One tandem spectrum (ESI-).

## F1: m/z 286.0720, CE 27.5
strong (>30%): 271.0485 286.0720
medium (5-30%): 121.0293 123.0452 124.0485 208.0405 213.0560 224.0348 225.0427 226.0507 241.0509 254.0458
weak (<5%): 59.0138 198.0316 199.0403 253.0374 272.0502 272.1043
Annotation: Composition C15H12NO5-; not identified further. (p = 1.00).
Peaks:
- m/z 286.0720 C15H12NO5- (precursor)
- m/z 271.0485 C14H9NO5-•
- m/z 254.0458 C14H8NO4- (loss of CH4O)
- m/z 241.0509 C14H9O4- (loss of CH3NO)
- m/z 213.0560 C13H9O3- (loss of C2H3NO2)
- m/z 199.0403 C12H7O3- (loss of C3H5NO2)
- m/z 123.0452 C7H7O2- (loss of C8H5NO3)
- m/z 121.0293 C7H5O2- (loss of C8H7NO3)
- m/z 59.0138 C2H3O2-

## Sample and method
Species named by the depositors: Bletilla striata
Instrument: Q Exactive
Title: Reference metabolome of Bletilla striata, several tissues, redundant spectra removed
